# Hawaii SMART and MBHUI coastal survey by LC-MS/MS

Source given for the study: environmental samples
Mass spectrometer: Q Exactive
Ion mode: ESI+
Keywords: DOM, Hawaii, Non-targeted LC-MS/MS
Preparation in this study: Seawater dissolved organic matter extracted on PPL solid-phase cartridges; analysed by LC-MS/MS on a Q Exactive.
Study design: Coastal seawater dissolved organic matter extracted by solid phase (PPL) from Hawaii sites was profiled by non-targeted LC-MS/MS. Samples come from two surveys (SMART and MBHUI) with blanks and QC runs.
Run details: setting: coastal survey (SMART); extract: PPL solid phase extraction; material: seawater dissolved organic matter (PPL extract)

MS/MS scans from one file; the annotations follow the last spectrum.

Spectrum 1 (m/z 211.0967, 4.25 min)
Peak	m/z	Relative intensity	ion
1	81.0342	100	C5H5O+ (C6H10O3 lost)
2	81.0706	8	C6H9+ (C5H6O4 lost)
3	83.0500	6	C5H7O+ (C6H8O3 lost)
4	91.0550	5	C7H7+ (C4H8O4 lost)
5	93.0705	16	C7H9+ (C4H6O4 lost)
6	95.0498	9	C6H7O+ (C5H8O3 lost)
7	95.0861	13	C7H11+ (C4H4O4 lost)
8	99.0446	31	C5H7O2+ (C6H8O2 lost)
9	105.0703	12	C8H9+ (C3H6O4 lost)
10	107.0859	13	C8H11+ (C3H4O4 lost)
11	109.0652	29	C7H9O+ (C4H6O3 lost)
12	109.1016	8	C8H13+ (C3H2O4 lost)
13	113.0601	44	C6H9O2+ (C5H6O2 lost)
14	119.0859	14	C9H11+ (C2H4O4 lost)
15	121.0652	6	C8H9O+ (C3H6O3 lost)
16	121.1016	5	C9H13+ (C2H2O4 lost)
17	123.0807	20	C8H11O+ (C3H4O3 lost)
18	125.0966	5	C8H13O+ (C3H2O3 lost)
19	133.1013	15	C10H13+ (CH2O4 lost)
20	135.0806	16	C9H11O+ (C2H4O3 lost)
21	137.0599	11	C8H9O2+ (C3H6O2 lost)
22	137.0963	11	C9H13O+ (C2H2O3 lost)
23	147.0806	31	C10H11O+ (CH2O2 + H2O lost)
24	147.1170	8
25	149.0598	6	C9H9O2+ (C2H6O2 lost)
26	149.0965	5	C10H13O+ (CH2O3 lost)
27	151.0755	25	C9H11O2+ (C2H4O2 lost)
28	151.1120	9
29	153.0911	51	C9H13O2+ (C2H2O2 lost)
30	165.0550	5	C9H9O3+ (C2H6O lost)
31	165.0912	35	C10H13O2+ (CH2O2 lost)
32	166.1227	8
33	175.1118	11
34	193.0859	18	C11H13O3+ (H2O lost)
35	193.1231	18
36	211.0966	21	C11H15O4+ (precursor)
Spectrum 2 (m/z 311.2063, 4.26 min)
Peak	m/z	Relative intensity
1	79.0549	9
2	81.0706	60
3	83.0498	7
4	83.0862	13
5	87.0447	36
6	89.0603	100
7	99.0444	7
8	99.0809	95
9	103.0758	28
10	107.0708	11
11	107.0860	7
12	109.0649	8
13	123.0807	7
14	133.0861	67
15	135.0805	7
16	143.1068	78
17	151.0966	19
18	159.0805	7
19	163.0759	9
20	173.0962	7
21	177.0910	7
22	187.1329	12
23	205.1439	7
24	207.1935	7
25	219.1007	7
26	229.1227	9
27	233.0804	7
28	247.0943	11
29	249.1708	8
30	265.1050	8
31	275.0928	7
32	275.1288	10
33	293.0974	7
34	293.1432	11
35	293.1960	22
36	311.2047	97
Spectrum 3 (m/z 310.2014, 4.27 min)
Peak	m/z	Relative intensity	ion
1	84.0814	1	C5H10N+
2	93.0705	1	C7H9+
3	96.0815	1	C6H10N+
4	98.0967	1	C6H12N+
5	99.0446	6	C5H7O2+
6	101.0601	1	C5H9O2+
7	107.0859	1	C8H11+
8	115.0758	2	C6H11O2+ (C11H17NO2 lost)
9	117.0549	2	C5H9O3+ (C12H19NO lost)
10	119.0856	1	C9H11+ (C8H17NO4 lost)
11	120.0811	1	C8H10N+ (C9H18O4 lost)
12	124.1122	2	C8H14N+ (C9H14O4 lost)
13	138.0916	3	C8H12NO+ (C9H16O3 lost)
14	164.0706	2	C9H10NO2+ (C8H18O2 lost)
15	166.1227	4	C10H16NO+ (C7H12O3 lost)
16	178.1592	2	C12H20N+ (C5H8O4 lost)
17	180.1751	1	C12H22N+ (C5H6O4 lost)
18	184.1331	2	C10H18NO2+ (C7H10O2 lost)
19	204.1744	1	C14H22N+ (C3H6O4 lost)
20	206.1905	14	C14H24N+ (C3H4O4 lost)
21	228.1232	5	C11H18NO4+ (C6H10 lost)
22	232.0979	1
23	246.1134	4
24	248.2013	5	C16H26NO+ (CH2O3 lost)
25	264.1232	2
26	264.1961	4	C16H26NO2+ (CH2O2 lost)
27	266.2120	3	C16H28NO2+ (CO2 lost)
28	274.1106	1
29	275.0948	2
30	275.1290	2
31	292.1189	5
32	292.1559	2
33	292.1906	24	C17H26NO3+ (H2O lost)
34	293.1037	1
35	293.1452	1
36	310.2016	100	C17H28NO4+ (precursor)
Spectrum 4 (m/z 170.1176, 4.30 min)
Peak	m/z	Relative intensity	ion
1	79.0549	43	C6H7+ (C3H9NO2 lost)
2	81.0706	20	C6H9+ (C3H7NO2 lost)
3	82.0659	6	C5H8N+ (C4H8O2 lost)
4	82.0738	10
5	83.0498	6	C5H7O+ (C4H9NO lost)
6	83.0862	49	C6H11+ (C3H5NO2 lost)
7	86.0608	13	C4H8NO+ (C5H8O lost)
8	91.0548	5	C7H7+ (C2H9NO2 lost)
9	93.0705	18	C7H9+ (C2H7NO2 lost)
10	95.0498	4	C6H7O+ (C3H9NO lost)
11	97.1017	92	C7H13+ (C2H3NO2 lost)
12	98.0605	6	C5H8NO+ (C4H8O lost)
13	100.0762	6	C5H10NO+ (C4H6O lost)
14	100.1127	15	C6H14N+ (C3H2O2 lost)
15	107.0859	79	C8H11+ (CH5NO2 lost)
16	109.0651	11	C7H9O+ (C2H7NO lost)
17	109.1017	11	C8H13+ (CH3NO2 lost)
18	110.0605	12	C6H8NO+ (C3H8O lost)
19	110.0686	25
20	111.0444	6	C6H7O2+ (C3H9N lost)
21	111.0807	8	C7H11O+ (C2H5NO lost)
22	117.0704	5	C9H9+ (2 H2O + NH3 lost)
23	124.0759	12	C7H10NO+ (C2H6O lost)
24	124.0843	10
25	124.1124	45	C8H14N+ (CH2O2 lost)
26	125.0963	88	C8H13O+ (CH3NO lost)
27	128.0708	14	C6H10NO2+ (C3H6 lost)
28	135.0806	33	C9H11O+ (H2O + NH3 lost)
29	142.1228	28	C8H16NO+ (CO lost)
30	152.0165	12
31	152.0688	8
32	152.0797	5
33	152.1069	20	C9H14NO+ (H2O lost)
34	153.0912	17	C9H13O2+ (NH3 lost)
35	155.0577	7
36	170.1178	100	C9H16NO2+ (precursor)
Spectrum 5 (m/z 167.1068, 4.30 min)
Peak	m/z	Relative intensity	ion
1	79.0549	32	C6H7+ (C4H8O2 lost)
2	81.0705	36	C6H9+ (C4H6O2 lost)
3	83.0498	4	C5H7O+ (C5H8O lost)
4	84.9603	75
5	85.0654	31	C5H9O+ (C5H6O lost)
6	91.0548	22	C7H7+ (C3H8O2 lost)
7	93.0704	34	C7H9+ (C3H6O2 lost)
8	95.0498	8	C6H7O+ (C4H8O lost)
9	95.0861	19	C7H11+ (C3H4O2 lost)
10	97.0653	10	C6H9O+ (C4H6O lost)
11	97.1017	14	C7H13+ (C3H2O2 lost)
12	102.9708	20
13	105.0704	15	C8H9+ (C2H6O2 lost)
14	107.0496	7	C7H7O+ (C3H8O lost)
15	107.0860	100	C8H11+ (C2H4O2 lost)
16	109.0652	99	C7H9O+ (C3H6O lost)
17	111.0809	6	C7H11O+ (C3H4O lost)
18	120.9811	8
19	121.0651	12	C8H9O+ (C2H6O lost)
20	121.1015	48	C9H13+ (CH2O2 lost)
21	123.0807	38	C8H11O+ (C2H4O lost)
22	125.0599	9	C7H9O2+ (C3H6 lost)
23	125.0710	5
24	125.0963	37	C8H13O+ (C2H2O lost)
25	131.0857	27	C10H11+ (2 H2O lost)
26	139.0759	6	C8H11O2+ (C2H4 lost)
27	139.1121	8	C9H15O+ (CO lost)
28	149.0602	8
29	149.0962	46	C10H13O+ (H2O lost)
30	167.1066	55	C10H15O2+ (precursor)
Spectrum 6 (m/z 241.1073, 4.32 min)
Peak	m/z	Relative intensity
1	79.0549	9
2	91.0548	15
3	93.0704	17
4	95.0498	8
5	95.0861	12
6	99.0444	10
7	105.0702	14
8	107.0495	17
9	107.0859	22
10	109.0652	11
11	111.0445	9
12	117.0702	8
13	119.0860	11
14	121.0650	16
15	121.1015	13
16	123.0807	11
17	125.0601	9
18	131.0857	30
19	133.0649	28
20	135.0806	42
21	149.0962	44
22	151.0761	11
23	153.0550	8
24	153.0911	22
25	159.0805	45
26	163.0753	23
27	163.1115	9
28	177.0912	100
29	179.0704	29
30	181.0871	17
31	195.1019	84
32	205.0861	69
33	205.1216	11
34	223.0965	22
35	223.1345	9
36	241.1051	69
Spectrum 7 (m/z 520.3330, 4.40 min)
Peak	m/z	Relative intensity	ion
1	87.0446	9	C4H7O2+
2	89.0603	100	C4H9O2+ (*CCOCCO)
3	133.0861	66	C6H13O3+ (*CCOCCOCCO)
4	177.1123	15	C8H17O4+ (*CCOCCOCCOCCO)
5	503.3063	9	C22H47O12+ (NH3 lost)
Spectrum 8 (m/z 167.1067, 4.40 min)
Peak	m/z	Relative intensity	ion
1	79.0549	26	C6H7+ (C4H8O2 lost)
2	81.0705	32	C6H9+ (C4H6O2 lost)
3	84.9603	46
4	85.0654	86	C5H9O+ (C5H6O lost)
5	91.0548	18	C7H7+ (C3H8O2 lost)
6	93.0704	28	C7H9+ (C3H6O2 lost)
7	95.0497	6	C6H7O+ (C4H8O lost)
8	95.0860	13	C7H11+ (C3H4O2 lost)
9	97.0652	9	C6H9O+ (C4H6O lost)
10	97.1017	12	C7H13+ (C3H2O2 lost)
11	102.9707	10
12	105.0703	11	C8H9+ (C2H6O2 lost)
13	107.0859	79	C8H11+ (C2H4O2 lost)
14	109.0651	100	C7H9O+ (C3H6O lost)
15	111.0807	4	C7H11O+ (C3H4O lost)
16	120.9811	7
17	121.0651	8	C8H9O+ (C2H6O lost)
18	121.1014	37	C9H13+ (CH2O2 lost)
19	123.0807	30	C8H11O+ (C2H4O lost)
20	125.0599	6	C7H9O2+ (C3H6 lost)
21	125.0963	39	C8H13O+ (C2H2O lost)
22	131.0857	27	C10H11+ (2 H2O lost)
23	139.1118	8	C9H15O+ (CO lost)
24	149.0601	4
25	149.0962	41	C10H13O+ (H2O lost)
26	167.1066	47	C10H15O2+ (precursor)
Spectrum 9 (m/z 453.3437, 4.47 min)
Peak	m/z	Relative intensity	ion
1	96.0813	16	C6H10N+
2	113.1077	9	C6H13N2+
3	114.0917	41	C6H12NO+
4	208.1810	3	C12H22N3+
5	209.1649	47	C12H21N2O+
6	226.1913	12	C12H24N3O+
7	227.1757	6	C12H23N2O2+
8	228.1595	10	C12H22NO3+
9	322.2489	42	C18H32N3O2+ (C6H13NO2 lost)
10	339.2761	4	C18H35N4O2+ (C6H10O2 lost)
11	340.2588	5
12	435.3332	78	C24H43N4O3+ (H2O lost)
13	453.3436	100	C24H45N4O4+ (precursor)
Spectrum 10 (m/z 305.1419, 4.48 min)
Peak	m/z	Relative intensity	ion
1	113.0601	100	C6H9O2+ (C8H16O3S lost)
2	135.0476	38	C5H11O2S+ (C9H14O3 lost)
3	161.0630	4	C7H13O2S+ (C7H12O3 lost)
4	305.1420	62	C14H25O5S+ (precursor)
Spectrum 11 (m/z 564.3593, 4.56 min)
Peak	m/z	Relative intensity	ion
1	87.0447	12	C4H7O2+
2	89.0603	100	C4H9O2+ (*CCOCCO)
3	131.0704	4	C6H11O3+
4	133.0861	64	C6H13O3+ (*CCOCCOCCO)
5	177.1122	17	C8H17O4+ (*CCOCCOCCOCCO)
6	547.3322	6	C24H51O13+ (NH3 lost)
Spectrum 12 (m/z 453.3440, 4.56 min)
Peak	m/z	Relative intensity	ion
1	86.0969	3	C5H12N+
2	96.0812	15	C6H10N+
3	98.0968	5	C6H12N+
4	113.1079	8	C6H13N2+
5	114.0917	40	C6H12NO+
6	209.1649	43	C12H21N2O+
7	226.1915	14	C12H24N3O+
8	227.1759	6	C12H23N2O2+
9	228.1597	11	C12H22NO3+
10	322.2490	38	C18H32N3O2+ (C6H13NO2 lost)
11	339.2755	4	C18H35N4O2+ (C6H10O2 lost)
12	340.2582	5
13	435.3333	82	C24H43N4O3+ (H2O lost)
14	453.3442	100	C24H45N4O4+ (precursor)
Spectrum 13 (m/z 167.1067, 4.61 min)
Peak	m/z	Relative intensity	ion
1	79.0549	13	C6H7+ (C4H8O2 lost)
2	81.0705	10	C6H9+ (C4H6O2 lost)
3	84.9603	21
4	91.0547	5	C7H7+ (C3H8O2 lost)
5	93.0704	18	C7H9+ (C3H6O2 lost)
6	97.0652	4	C6H9O+ (C4H6O lost)
7	102.9707	5
8	105.0703	9	C8H9+ (C2H6O2 lost)
9	107.0859	100	C8H11+ (C2H4O2 lost)
10	109.0651	28	C7H9O+ (C3H6O lost)
11	121.1014	32	C9H13+ (CH2O2 lost)
12	131.0856	7	C10H11+ (2 H2O lost)
13	149.0961	65	C10H13O+ (H2O lost)
14	167.1066	43	C10H15O2+ (precursor)
Spectrum 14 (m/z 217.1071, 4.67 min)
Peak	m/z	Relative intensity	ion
1	83.0498	20	C5H7O+ (C5H10O4 lost)
2	89.0603	8	C4H9O2+ (C6H8O3 lost)
3	101.0602	15	C5H9O2+ (C5H8O3 lost)
4	111.0444	59	C6H7O2+ (C4H10O3 lost)
5	127.0756	6	C7H11O2+ (C3H6O3 lost)
6	129.0548	22	C6H9O3+ (C4H8O2 lost)
7	155.0703	100	C8H11O3+ (C2H6O2 lost)
8	173.0809	78	C8H13O4+ (C2H4O lost)
9	198.9503	23
10	199.0964	8	C10H15O4+ (H2O lost)
11	217.1069	53	C10H17O5+ (precursor)
Spectrum 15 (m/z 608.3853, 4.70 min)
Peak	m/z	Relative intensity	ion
1	87.0447	13	C4H7O2+
2	89.0603	100	C4H9O2+
3	133.0861	64	C6H13O3+
4	177.1123	15	C8H17O4+
5	591.3613	4
Spectrum 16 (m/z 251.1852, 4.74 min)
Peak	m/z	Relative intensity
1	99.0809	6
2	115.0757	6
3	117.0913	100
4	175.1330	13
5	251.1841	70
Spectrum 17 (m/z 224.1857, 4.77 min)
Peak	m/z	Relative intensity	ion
1	117.0913	12	C6H13O2+ (C4H13NO2 lost)
2	131.1068	100	C7H15O2+ (C3H11NO2 lost)
3	207.1592	30	C10H23O4+ (NH3 lost)
Spectrum 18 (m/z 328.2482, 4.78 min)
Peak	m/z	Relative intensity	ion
1	112.1107	10
2	138.1279	5
3	292.2271	23	C18H30NO2+ (2 H2O lost)
4	310.2378	100	C18H32NO3+ (H2O lost)
5	328.2487	72	C18H34NO4+ (precursor)

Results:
1 (211.0967): The ion is C11H15O4+. Estimated probability 1.00.
2 (311.2063): Unassigned.
3 (310.2014): The ion is C17H28NO4+.
4 (170.1176): The ion is C9H16NO2+. Estimated probability 1.00.
Structure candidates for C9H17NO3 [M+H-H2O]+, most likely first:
  9-amino-9-oxononanoic acid, NC(=O)CCCCCCCC(=O)O, p=10%
  something else, p=90%
5 (167.1068): The ion is C10H15O2+. Estimated probability 1.00.
6 (241.1073): Unknown.
7 (520.3330): Putatively undecaethylene glycol (C22H46O12, [M+NH4]+): OCCOCCOCCOCCOCCOCCOCCOCCOCCOCCOCCO. Belongs to Organooxygen compounds.
8 (167.1067): The ion is C10H15O2+. Estimated probability 1.00.
9 (453.3437): The ion is C24H45N4O4+. Class: Lactams. Estimated probability 0.99.
10 (305.1419): Best ion formula, uncertain: C14H25O5S+.
11 (564.3593): dodecaethylene glycol, C24H50O13, [M+NH4]+, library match (level 2). SMILES OCCOCCOCCOCCOCCOCCOCCOCCOCCOCCOCCOCCO. (Organic oxygen compounds / Organooxygen compounds)
12 (453.3440): The ion is C24H45N4O4+. Class: Lactams. Estimated probability 0.99.
13 (167.1067): The ion is C10H15O2+.
14 (217.1071): The ion is C10H17O5+.
15 (608.3853): Level 3: C26H54O14 | [M+NH4]+ | HO-PEG13-OH or isomer | OCCOCCOCCOCCOCCOCCOCCOCCOCCOCCOCCOCCOCCO
16 (251.1852): Unknown.
17 (224.1857): C10H26NO4+; most likely C10H22O4 as [M+NH4]+. No structure assigned. Class: Organooxygen compounds. Estimated probability 0.98.
Structure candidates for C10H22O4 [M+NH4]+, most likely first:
  COCC(C)OCC(C)OCC(C)O, p=8%
  3-[3-(3-methoxypropoxy)propoxy]propan-1-ol, COCCCOCCCOCCCO, p=7%
  1-[1-(2-methoxypropoxy)propan-2-yloxy]propan-2-ol, COC(C)COCC(C)OCC(C)O, p=7%
  1-[2-(2-methoxypropoxy)propoxy]propan-2-ol, COC(C)COC(C)COCC(C)O, p=3%
  something else, p=75%
18 (328.2482): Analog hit: FA 18:3;O2 | [M+H]+ | delta +17.0265 | +H3N. Ion formula C18H34NO4+. Probably ammonia added, most simply the ammonium adduct of the same compound; the site is not known. Treat the relationship as a lead only.
